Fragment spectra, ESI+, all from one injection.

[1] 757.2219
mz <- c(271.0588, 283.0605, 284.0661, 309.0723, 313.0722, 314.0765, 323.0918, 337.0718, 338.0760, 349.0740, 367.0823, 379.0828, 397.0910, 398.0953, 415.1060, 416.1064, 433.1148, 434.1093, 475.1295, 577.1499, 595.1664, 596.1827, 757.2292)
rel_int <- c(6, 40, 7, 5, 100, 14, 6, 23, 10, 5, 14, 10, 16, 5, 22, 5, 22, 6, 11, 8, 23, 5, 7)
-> The ion is C33H41O20+. Class: Flavonoids. Estimated probability 1.00. It comes off at 126 s.

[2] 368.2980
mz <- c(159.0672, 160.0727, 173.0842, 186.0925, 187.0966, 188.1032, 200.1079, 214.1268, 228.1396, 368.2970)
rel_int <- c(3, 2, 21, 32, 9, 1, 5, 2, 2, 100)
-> Likely formula C25H37NO ([M+H]+, ion C25H38NO+). Class: Quinolines and derivatives. Estimated probability 0.98. It comes off at 280 s.
Structure candidates for C25H37NO [M+H]+, most likely first: CCCCCCC=CCCCCCCCc1cc(=O)c2ccccc2n1C (in silico) (0.13); something else (0.87)

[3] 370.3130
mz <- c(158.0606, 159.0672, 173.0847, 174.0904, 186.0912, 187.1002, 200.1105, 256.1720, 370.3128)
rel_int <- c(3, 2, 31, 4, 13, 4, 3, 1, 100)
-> Likely formula C25H39NO ([M+H]+, ion C25H40NO+). Class: Quinolines and derivatives. Estimated probability 0.98. It comes off at 301 s.
Structure candidates for C25H39NO [M+H]+, most likely first: 1-Methyl-2-pentadecyl-4(1H)-quinolone, CCCCCCCCCCCCCCCc1cc(=O)c2ccccc2n1C (0.30); something else (0.70)

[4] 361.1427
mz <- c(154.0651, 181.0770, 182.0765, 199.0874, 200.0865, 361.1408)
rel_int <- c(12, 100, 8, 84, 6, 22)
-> The ion is C18H21N2O6+. Estimated probability 0.98. It comes off at 122 s.

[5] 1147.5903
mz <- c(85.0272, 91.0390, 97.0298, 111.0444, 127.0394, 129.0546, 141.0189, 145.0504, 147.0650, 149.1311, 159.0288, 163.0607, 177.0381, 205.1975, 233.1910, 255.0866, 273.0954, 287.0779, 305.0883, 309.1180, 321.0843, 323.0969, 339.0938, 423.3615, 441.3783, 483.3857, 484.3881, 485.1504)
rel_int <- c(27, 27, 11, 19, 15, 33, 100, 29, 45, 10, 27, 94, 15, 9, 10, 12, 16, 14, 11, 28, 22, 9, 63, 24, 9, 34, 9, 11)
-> The ion is C56H91O24+. Estimated probability 0.98. It comes off at 201 s.

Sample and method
Instrument: Maxis II HD Bruker q-TOF
Run details: run type: standard
Dataset: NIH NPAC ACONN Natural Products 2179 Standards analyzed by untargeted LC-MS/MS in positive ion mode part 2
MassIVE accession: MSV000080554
